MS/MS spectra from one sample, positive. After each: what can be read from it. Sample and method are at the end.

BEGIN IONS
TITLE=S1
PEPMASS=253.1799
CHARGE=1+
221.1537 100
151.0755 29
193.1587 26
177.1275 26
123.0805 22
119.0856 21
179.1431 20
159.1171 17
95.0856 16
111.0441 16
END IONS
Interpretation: Likely formula C15H24O3 ([M+H]+, ion C15H25O3+). (p = 0.74). Retention 8.2 min.
Peak assignments: 95.0856 C7H11+; 111.0441 C6H7O2+; 119.0856 C9H11+; 123.0805 C8H11O+; 151.0755 C9H11O2+; 159.1171 C12H15+; 177.1275 C12H17O+; 179.1431 C12H19O+; 193.1587 C13H21O+; 221.1537 C14H21O2+

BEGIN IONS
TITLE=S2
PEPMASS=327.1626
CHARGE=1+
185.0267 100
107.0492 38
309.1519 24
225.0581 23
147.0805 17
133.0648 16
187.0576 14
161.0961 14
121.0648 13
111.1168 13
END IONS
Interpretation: Tentative composition C17H27O4S+. (p = 0.76). Retention 8.3 min.
Peak assignments: 107.0492 C7H7O+; 111.1168 C8H15+; 121.0648 C8H9O+; 133.0648 C9H9O+; 147.0805 C10H11O+; 161.0961 C11H13O+; 185.0267 C8H9O3S+; 225.0581 C11H13O3S+; 309.1519 C17H25O3S+

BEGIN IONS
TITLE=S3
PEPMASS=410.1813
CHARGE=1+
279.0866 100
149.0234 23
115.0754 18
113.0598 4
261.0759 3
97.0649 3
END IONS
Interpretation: Tentative composition C20H28NO8+. (p = 0.83). Retention 8.7 min.
Peak assignments: 115.0754 C6H11O2+; 149.0234 C8H5O3+; 279.0866 C14H15O6+

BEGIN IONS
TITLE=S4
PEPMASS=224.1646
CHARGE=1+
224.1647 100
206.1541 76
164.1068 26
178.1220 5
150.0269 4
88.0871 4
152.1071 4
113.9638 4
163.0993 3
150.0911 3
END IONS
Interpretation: Likely formula C13H21NO2 ([M+H]+, ion C13H22NO2+). (p = 0.85). Retention 8.4 min.
Peak assignments: 150.0911 C9H12NO+; 152.1071 C9H14NO+; 164.1068 C10H14NO+; 178.1220 C11H16NO+; 206.1541 C13H20NO+; 224.1647 C13H22NO2+ precursor

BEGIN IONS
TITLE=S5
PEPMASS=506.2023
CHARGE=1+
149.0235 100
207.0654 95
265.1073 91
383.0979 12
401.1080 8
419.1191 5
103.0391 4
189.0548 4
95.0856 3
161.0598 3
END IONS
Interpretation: Likely formula C25H28O10 ([M+NH4]+, ion C25H32NO10+). Class: Carboxylic acids and derivatives. (p = 0.93). Retention 8.5 min.
Ranked candidates for C25H28O10 [M+NH4]+: CC(O)COC(=O)c1ccc(C(=O)OCC(C)OC(=O)c2ccc(C(=O)OCC(C)O)cc2)cc1 (0.06); CC(O)COC(=O)c1ccccc1C(=O)OCC(C)OC(=O)c1ccccc1C(=O)OCC(C)O (in silico) (0.04); other (0.90)
Peak assignments: 103.0391 C4H7O3+; 149.0235 C8H5O3+; 207.0654 C11H11O4+; 265.1073 C14H17O5+; 383.0979 C17H19O10+

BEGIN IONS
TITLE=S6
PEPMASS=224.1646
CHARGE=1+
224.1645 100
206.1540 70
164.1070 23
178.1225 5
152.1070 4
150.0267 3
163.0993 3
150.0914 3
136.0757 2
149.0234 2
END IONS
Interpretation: Composition C13H22NO2+; not identified further. (p = 1.00). Retention 8.1 min.
Peak assignments: 150.0914 C9H12NO+; 152.1070 C9H14NO+; 164.1070 C10H14NO+; 178.1225 C11H16NO+; 206.1540 C13H20NO+; 224.1645 C13H22NO2+ precursor

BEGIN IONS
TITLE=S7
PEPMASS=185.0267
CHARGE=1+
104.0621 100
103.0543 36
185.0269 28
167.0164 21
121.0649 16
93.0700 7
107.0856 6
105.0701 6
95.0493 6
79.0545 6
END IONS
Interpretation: Composition C8H9O3S+; not identified further. (p = 0.93). Retention 8.4 min.
Peak assignments: 79.0545 C6H7+; 93.0700 C7H9+; 95.0493 C6H7O+; 103.0543 C8H7+; 104.0621 C8H8+•; 105.0701 C8H9+; 121.0649 C8H9O+; 167.0164 C8H7O2S+; 185.0269 C8H9O3S+ precursor

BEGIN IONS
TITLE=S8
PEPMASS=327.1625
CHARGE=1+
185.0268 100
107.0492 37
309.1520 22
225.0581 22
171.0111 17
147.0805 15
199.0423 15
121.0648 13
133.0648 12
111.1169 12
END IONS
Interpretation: Tentative composition C17H27O4S+. (p = 0.76). Retention 8.2 min.
Peak assignments: 107.0492 C7H7O+; 111.1169 C8H15+; 121.0648 C8H9O+; 133.0648 C9H9O+; 147.0805 C10H11O+; 171.0111 C7H7O3S+; 185.0268 C8H9O3S+; 199.0423 C9H11O3S+; 225.0581 C11H13O3S+; 309.1520 C17H25O3S+

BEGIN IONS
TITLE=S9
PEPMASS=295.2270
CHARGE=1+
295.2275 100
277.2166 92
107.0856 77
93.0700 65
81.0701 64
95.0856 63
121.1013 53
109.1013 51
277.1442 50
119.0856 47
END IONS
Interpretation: Composition C18H31O3+; not identified further. (p = 1.00). Retention 8.3 min.
Peak assignments: 81.0701 C6H9+; 93.0700 C7H9+; 95.0856 C7H11+; 107.0856 C8H11+; 109.1013 C8H13+; 119.0856 C9H11+; 121.1013 C9H13+; 277.2166 C18H29O2+; 295.2275 C18H31O3+ precursor

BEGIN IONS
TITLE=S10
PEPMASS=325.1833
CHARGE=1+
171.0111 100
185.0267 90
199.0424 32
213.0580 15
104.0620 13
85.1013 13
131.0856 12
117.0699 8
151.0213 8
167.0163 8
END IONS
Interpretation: Tentative composition C18H29O3S+. (p = 0.65). Retention 8.4 min.
Peak assignments: 85.1013 C6H13+; 104.0620 C8H8+•; 117.0699 C9H9+; 131.0856 C10H11+; 151.0213 C8H7OS+; 167.0163 C8H7O2S+; 171.0111 C7H7O3S+; 185.0267 C8H9O3S+; 199.0424 C9H11O3S+; 213.0580 C10H13O3S+

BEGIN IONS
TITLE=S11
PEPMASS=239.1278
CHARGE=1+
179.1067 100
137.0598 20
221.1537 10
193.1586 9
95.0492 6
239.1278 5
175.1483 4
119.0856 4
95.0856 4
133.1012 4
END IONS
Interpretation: Likely formula C13H18O4 ([M+H]+, ion C13H19O4+). (p = 0.93). Retention 8.1 min.
Peak assignments: 95.0492 C6H7O+; 95.0856 C7H11+; 119.0856 C9H11+; 137.0598 C8H9O2+; 179.1067 C11H15O2+; 239.1278 C13H19O4+ precursor

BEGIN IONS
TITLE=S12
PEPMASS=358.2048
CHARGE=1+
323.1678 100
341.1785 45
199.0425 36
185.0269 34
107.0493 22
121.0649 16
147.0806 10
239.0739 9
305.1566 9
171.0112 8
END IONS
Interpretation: Likely formula C18H28O4S ([M+NH4]+, ion C18H32NO4S+). (p = 0.93). Retention 8.4 min.
Peak assignments: 107.0493 C7H7O+; 121.0649 C8H9O+; 147.0806 C10H11O+; 171.0112 C7H7O3S+; 185.0269 C8H9O3S+; 199.0425 C9H11O3S+; 305.1566 C18H25O2S+; 323.1678 C18H27O3S+; 341.1785 C18H29O4S+

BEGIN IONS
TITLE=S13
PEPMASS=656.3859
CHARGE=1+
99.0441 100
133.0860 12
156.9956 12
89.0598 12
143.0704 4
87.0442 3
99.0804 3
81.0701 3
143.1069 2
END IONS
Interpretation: Likely formula C30H54O14 ([M+NH4]+, ion C30H58NO14+). Class: Carboxylic acids and derivatives. (p = 0.98). Retention 8.6 min.
Peak assignments: 89.0598 C4H9O2+; 99.0441 C5H7O2+; 133.0860 C6H13O3+

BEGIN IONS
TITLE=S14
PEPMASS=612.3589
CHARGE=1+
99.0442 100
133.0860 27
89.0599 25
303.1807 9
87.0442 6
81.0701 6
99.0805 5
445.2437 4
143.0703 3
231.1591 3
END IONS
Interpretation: Likely formula C28H50O13 ([M+NH4]+, ion C28H54NO13+). Class: Carboxylic acids and derivatives. (p = 0.98). Retention 8.4 min.
Peak assignments: 81.0701 C6H9+; 87.0442 C4H7O2+; 89.0599 C4H9O2+; 99.0442 C5H7O2+; 99.0805 C6H11O+; 133.0860 C6H13O3+; 303.1807 C15H27O6+

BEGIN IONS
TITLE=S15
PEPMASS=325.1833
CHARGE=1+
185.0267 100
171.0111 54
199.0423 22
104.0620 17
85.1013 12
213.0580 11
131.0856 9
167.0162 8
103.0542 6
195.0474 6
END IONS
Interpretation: Tentative composition C18H29O3S+. (p = 0.65). Retention 8.6 min.
Peak assignments: 85.1013 C6H13+; 103.0542 C8H7+; 104.0620 C8H8+•; 131.0856 C10H11+; 167.0162 C8H7O2S+; 171.0111 C7H7O3S+; 185.0267 C8H9O3S+; 195.0474 C10H11O2S+; 199.0423 C9H11O3S+; 213.0580 C10H13O3S+

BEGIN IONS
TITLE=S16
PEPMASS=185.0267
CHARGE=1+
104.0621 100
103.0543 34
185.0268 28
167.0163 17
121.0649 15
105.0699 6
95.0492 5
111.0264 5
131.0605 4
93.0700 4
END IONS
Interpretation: Composition C8H9O3S+; not identified further. Possibly formed in the source. (p = 0.93). Retention 8.6 min.
Peak assignments: 95.0492 C6H7O+; 103.0543 C8H7+; 104.0621 C8H8+•; 105.0699 C8H9+; 111.0264 C6H7S+; 121.0649 C8H9O+; 167.0163 C8H7O2S+; 185.0268 C8H9O3S+ precursor

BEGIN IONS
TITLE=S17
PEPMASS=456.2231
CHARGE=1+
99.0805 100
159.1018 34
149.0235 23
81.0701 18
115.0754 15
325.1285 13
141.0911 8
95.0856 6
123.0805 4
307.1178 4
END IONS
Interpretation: Likely formula C22H30O9 ([M+NH4]+, ion C22H34NO9+). (p = 0.98). Retention 8.6 min.
Peak assignments: 81.0701 C6H9+; 95.0856 C7H11+; 99.0805 C6H11O+; 115.0754 C6H11O2+; 123.0805 C8H11O+; 141.0911 C8H13O2+; 149.0235 C8H5O3+; 159.1018 C8H15O3+; 325.1285 C16H21O7+

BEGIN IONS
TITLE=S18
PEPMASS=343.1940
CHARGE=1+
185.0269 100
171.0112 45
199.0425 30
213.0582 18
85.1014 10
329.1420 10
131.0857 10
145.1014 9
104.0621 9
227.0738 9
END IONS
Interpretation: Likely formula C18H30O4S ([M+H]+, ion C18H31O4S+). (p = 0.97). Retention 8.6 min.
Ranked candidates for C18H30O4S [M+H]+: O=S(=O)(O)c1ccc(CCCCCCCCCCCCO)cc1 (in silico) (0.13); other (0.87)
Peak assignments: 85.1014 C6H13+; 131.0857 C10H11+; 145.1014 C11H13+; 171.0112 C7H7O3S+; 185.0269 C8H9O3S+; 199.0425 C9H11O3S+; 213.0582 C10H13O3S+; 227.0738 C11H15O3S+

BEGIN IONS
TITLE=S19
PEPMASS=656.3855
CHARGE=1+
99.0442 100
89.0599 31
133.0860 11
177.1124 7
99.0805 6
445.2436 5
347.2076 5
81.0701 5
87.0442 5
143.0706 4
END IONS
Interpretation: Likely formula C30H54O14 ([M+NH4]+, ion C30H58NO14+). Class: Carboxylic acids and derivatives. (p = 0.99). Retention 8.4 min.
Peak assignments: 81.0701 C6H9+; 87.0442 C4H7O2+; 89.0599 C4H9O2+; 99.0442 C5H7O2+; 99.0805 C6H11O+; 133.0860 C6H13O3+; 177.1124 C8H17O4+; 347.2076 C17H31O7+

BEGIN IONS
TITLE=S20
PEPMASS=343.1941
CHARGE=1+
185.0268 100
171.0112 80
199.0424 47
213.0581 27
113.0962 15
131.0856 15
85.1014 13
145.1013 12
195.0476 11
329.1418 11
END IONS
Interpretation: Likely formula C18H30O4S ([M+H]+, ion C18H31O4S+). (p = 0.96). Retention 8.4 min.
Ranked candidates for C18H30O4S [M+H]+: O=S(=O)(O)c1ccc(CCCCCCCCCCCCO)cc1 (in silico) (0.13); other (0.87)
Peak assignments: 85.1014 C6H13+; 113.0962 C7H13O+; 131.0856 C10H11+; 145.1013 C11H13+; 171.0112 C7H7O3S+; 185.0268 C8H9O3S+; 199.0424 C9H11O3S+; 213.0581 C10H13O3S+

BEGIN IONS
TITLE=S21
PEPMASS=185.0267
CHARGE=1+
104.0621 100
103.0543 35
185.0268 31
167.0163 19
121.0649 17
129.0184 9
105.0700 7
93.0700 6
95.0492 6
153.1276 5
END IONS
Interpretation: Composition C8H9O3S+; not identified further. (p = 0.93). Retention 8.7 min.
Peak assignments: 93.0700 C7H9+; 95.0492 C6H7O+; 103.0543 C8H7+; 104.0621 C8H8+•; 105.0700 C8H9+; 121.0649 C8H9O+; 167.0163 C8H7O2S+; 185.0268 C8H9O3S+ precursor

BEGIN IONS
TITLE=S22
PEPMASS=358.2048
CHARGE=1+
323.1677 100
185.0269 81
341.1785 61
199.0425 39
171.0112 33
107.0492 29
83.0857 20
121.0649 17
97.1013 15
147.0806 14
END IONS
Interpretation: Likely formula C18H28O4S ([M+NH4]+, ion C18H32NO4S+). (p = 0.93). Retention 8.7 min.
Peak assignments: 83.0857 C6H11+; 97.1013 C7H13+; 107.0492 C7H7O+; 121.0649 C8H9O+; 147.0806 C10H11O+; 171.0112 C7H7O3S+; 185.0269 C8H9O3S+; 199.0425 C9H11O3S+; 323.1677 C18H27O3S+; 341.1785 C18H29O4S+

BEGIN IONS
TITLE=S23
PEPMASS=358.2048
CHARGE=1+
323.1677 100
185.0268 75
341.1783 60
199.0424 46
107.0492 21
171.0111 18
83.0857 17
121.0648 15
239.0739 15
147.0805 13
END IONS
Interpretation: Likely formula C18H28O4S ([M+NH4]+, ion C18H32NO4S+). (p = 0.93). Retention 8.6 min.
Peak assignments: 83.0857 C6H11+; 107.0492 C7H7O+; 121.0648 C8H9O+; 147.0805 C10H11O+; 171.0111 C7H7O3S+; 185.0268 C8H9O3S+; 199.0424 C9H11O3S+; 323.1677 C18H27O3S+; 341.1783 C18H29O4S+

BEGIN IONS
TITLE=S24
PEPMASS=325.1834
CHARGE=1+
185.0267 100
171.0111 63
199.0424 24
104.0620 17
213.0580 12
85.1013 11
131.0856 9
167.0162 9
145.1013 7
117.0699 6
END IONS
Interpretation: Tentative composition C18H29O3S+. (p = 0.65). Retention 8.7 min.
Peak assignments: 85.1013 C6H13+; 104.0620 C8H8+•; 117.0699 C9H9+; 131.0856 C10H11+; 145.1013 C11H13+; 167.0162 C8H7O2S+; 171.0111 C7H7O3S+; 185.0267 C8H9O3S+; 199.0424 C9H11O3S+; 213.0580 C10H13O3S+

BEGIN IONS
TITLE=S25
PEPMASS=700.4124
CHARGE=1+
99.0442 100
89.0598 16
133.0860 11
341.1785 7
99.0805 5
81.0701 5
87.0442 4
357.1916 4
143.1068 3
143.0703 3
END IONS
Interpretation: Likely formula C32H58O15 ([M+NH4]+, ion C32H62NO15+). (p = 0.98). Retention 8.6 min.
Peak assignments: 81.0701 C6H9+; 87.0442 C4H7O2+; 89.0598 C4H9O2+; 99.0442 C5H7O2+; 99.0805 C6H11O+; 133.0860 C6H13O3+

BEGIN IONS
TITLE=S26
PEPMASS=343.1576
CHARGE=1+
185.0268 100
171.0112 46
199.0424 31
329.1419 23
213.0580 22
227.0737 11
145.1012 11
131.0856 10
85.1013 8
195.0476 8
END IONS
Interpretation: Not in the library, but it fragments like 10phiC10SPC (O=C(O)CCCCCCCCCc1ccc(S(=O)(=O)O)cc1) offset by +14.0157 = +CH2. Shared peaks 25, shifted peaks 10. So [M+H]+ of C17H26O5S. Suggests one more CH2 (methylated form or homolog). The scaffold is a hypothesis. Retention 8.6 min.
Peak assignments: 85.1013 C6H13+; 131.0856 C10H11+; 145.1012 C11H13+; 171.0112 C7H7O3S+; 185.0268 C8H9O3S+; 195.0476 C10H11O2S+; 199.0424 C9H11O3S+; 213.0580 C10H13O3S+; 227.0737 C11H15O3S+

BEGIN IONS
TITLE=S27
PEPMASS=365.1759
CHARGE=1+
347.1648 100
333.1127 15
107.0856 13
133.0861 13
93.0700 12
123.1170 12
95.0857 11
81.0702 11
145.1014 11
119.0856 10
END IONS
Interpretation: The ion is best explained as C20H26FO5+. Retention 8.6 min.
Peak assignments: 81.0702 C6H9+; 93.0700 C7H9+; 95.0857 C7H11+; 107.0856 C8H11+; 119.0856 C9H11+; 123.1170 C9H15+; 145.1014 C11H13+; 347.1648 C20H24FO4+

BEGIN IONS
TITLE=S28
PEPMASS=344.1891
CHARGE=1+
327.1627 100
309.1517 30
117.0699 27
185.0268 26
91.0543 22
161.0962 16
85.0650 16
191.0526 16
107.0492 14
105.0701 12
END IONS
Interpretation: Composition C17H30NO4S+; not identified further. (p = 0.98). Retention 8.4 min.
Peak assignments: 85.0650 C5H9O+; 91.0543 C7H7+; 105.0701 C8H9+; 107.0492 C7H7O+; 117.0699 C9H9+; 161.0962 C11H13O+; 185.0268 C8H9O3S+; 309.1517 C17H25O3S+; 327.1627 C17H27O4S+

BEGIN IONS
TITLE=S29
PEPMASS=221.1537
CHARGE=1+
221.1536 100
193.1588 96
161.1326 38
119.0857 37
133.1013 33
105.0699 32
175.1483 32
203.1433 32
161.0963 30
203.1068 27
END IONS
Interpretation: Composition C14H21O2+; not identified further. (p = 1.00). Retention 8.2 min.
Peak assignments: 105.0699 C8H9+; 119.0857 C9H11+; 133.1013 C10H13+; 161.0963 C11H13O+; 161.1326 C12H17+; 175.1483 C13H19+; 193.1588 C13H21O+; 203.1433 C14H19O+; 221.1536 C14H21O2+ precursor

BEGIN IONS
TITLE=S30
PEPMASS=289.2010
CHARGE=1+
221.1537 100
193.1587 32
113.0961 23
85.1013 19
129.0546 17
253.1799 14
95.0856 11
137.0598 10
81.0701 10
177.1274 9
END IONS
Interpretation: Likely formula C15H28O5 ([M+H]+, ion C15H29O5+). (p = 1.00). Retention 8.2 min.
Peak assignments: 81.0701 C6H9+; 85.1013 C6H13+; 95.0856 C7H11+; 113.0961 C7H13O+; 129.0546 C6H9O3+; 137.0598 C8H9O2+; 177.1274 C12H17O+; 193.1587 C13H21O+; 221.1537 C14H21O2+; 253.1799 C15H25O3+

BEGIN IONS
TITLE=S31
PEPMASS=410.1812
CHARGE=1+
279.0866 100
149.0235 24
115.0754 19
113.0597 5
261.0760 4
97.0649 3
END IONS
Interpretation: Likely formula C20H24O8 ([M+NH4]+, ion C20H28NO8+). (p = 0.83). Retention 8.5 min.
Peak assignments: 113.0597 C6H9O2+; 115.0754 C6H11O2+; 149.0235 C8H5O3+; 261.0760 C14H13O5+; 279.0866 C14H15O6+

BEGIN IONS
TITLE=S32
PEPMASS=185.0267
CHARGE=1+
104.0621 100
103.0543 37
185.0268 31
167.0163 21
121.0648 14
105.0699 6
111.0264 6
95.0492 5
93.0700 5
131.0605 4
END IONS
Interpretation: Composition C8H9O3S+; not identified further. Possibly formed in the source. (p = 0.93). Retention 8.5 min.
Peak assignments: 93.0700 C7H9+; 95.0492 C6H7O+; 103.0543 C8H7+; 104.0621 C8H8+•; 105.0699 C8H9+; 111.0264 C6H7S+; 121.0648 C8H9O+; 167.0163 C8H7O2S+; 185.0268 C8H9O3S+ precursor

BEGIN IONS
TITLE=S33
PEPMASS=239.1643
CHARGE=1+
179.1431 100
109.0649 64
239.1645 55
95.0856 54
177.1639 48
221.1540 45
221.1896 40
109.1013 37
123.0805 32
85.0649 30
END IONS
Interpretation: Likely formula C14H22O3 ([M+H]+, ion C14H23O3+). (p = 0.72). Retention 8.8 min.
Peak assignments: 85.0649 C5H9O+; 95.0856 C7H11+; 109.0649 C7H9O+; 109.1013 C8H13+; 123.0805 C8H11O+; 177.1639 C13H21+; 179.1431 C12H19O+; 221.1540 C14H21O2+; 239.1645 C14H23O3+ precursor

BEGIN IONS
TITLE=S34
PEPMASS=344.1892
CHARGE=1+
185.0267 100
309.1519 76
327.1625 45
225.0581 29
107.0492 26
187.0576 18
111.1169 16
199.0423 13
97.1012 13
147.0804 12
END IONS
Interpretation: Tentative composition C17H30NO4S+. (p = 0.88). Retention 8.3 min.
Peak assignments: 97.1012 C7H13+; 107.0492 C7H7O+; 111.1169 C8H15+; 147.0804 C10H11O+; 185.0267 C8H9O3S+; 187.0576 C12H11S+; 199.0423 C9H11O3S+; 309.1519 C17H25O3S+; 327.1625 C17H27O4S+

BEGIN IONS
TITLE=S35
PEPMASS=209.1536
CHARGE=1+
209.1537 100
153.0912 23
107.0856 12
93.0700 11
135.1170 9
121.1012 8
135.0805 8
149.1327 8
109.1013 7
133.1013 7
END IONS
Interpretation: Composition C13H21O2+; not identified further. (p = 1.00). Retention 8.8 min.
Peak assignments: 93.0700 C7H9+; 107.0856 C8H11+; 109.1013 C8H13+; 121.1012 C9H13+; 133.1013 C10H13+; 135.0805 C9H11O+; 135.1170 C10H15+; 149.1327 C11H17+; 153.0912 C9H13O2+; 209.1537 C13H21O2+ precursor

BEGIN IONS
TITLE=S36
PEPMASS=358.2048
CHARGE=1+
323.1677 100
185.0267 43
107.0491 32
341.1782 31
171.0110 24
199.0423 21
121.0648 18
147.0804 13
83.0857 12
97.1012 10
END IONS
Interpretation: Likely formula C18H28O4S ([M+NH4]+, ion C18H32NO4S+). (p = 0.93). Retention 8.8 min.
Peak assignments: 83.0857 C6H11+; 97.1012 C7H13+; 107.0491 C7H7O+; 121.0648 C8H9O+; 147.0804 C10H11O+; 171.0110 C7H7O3S+; 185.0267 C8H9O3S+; 199.0423 C9H11O3S+; 323.1677 C18H27O3S+; 341.1782 C18H29O4S+

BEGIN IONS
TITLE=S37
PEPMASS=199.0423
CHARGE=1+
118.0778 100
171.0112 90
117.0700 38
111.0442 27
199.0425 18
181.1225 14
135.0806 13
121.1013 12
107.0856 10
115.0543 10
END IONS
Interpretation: Composition C9H11O3S+; not identified further. Possibly formed in the source. (p = 0.91). Retention 8.4 min.
Peak assignments: 107.0856 C8H11+; 111.0442 C6H7O2+; 115.0543 C9H7+; 117.0700 C9H9+; 118.0778 C9H10+•; 135.0806 C9H11O+; 171.0112 C7H7O3S+; 199.0425 C9H11O3S+ precursor

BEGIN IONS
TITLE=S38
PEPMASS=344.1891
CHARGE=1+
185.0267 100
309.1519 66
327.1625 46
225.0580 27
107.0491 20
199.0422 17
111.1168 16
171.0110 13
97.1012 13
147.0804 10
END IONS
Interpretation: Tentative composition C17H30NO4S+. (p = 0.88). Retention 8.2 min.
Peak assignments: 97.1012 C7H13+; 107.0491 C7H7O+; 111.1168 C8H15+; 147.0804 C10H11O+; 171.0110 C7H7O3S+; 185.0267 C8H9O3S+; 199.0422 C9H11O3S+; 309.1519 C17H25O3S+; 327.1625 C17H27O4S+

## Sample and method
Source given for the study: environmental samples
Mass spectrometer: Q Exactive
Preparation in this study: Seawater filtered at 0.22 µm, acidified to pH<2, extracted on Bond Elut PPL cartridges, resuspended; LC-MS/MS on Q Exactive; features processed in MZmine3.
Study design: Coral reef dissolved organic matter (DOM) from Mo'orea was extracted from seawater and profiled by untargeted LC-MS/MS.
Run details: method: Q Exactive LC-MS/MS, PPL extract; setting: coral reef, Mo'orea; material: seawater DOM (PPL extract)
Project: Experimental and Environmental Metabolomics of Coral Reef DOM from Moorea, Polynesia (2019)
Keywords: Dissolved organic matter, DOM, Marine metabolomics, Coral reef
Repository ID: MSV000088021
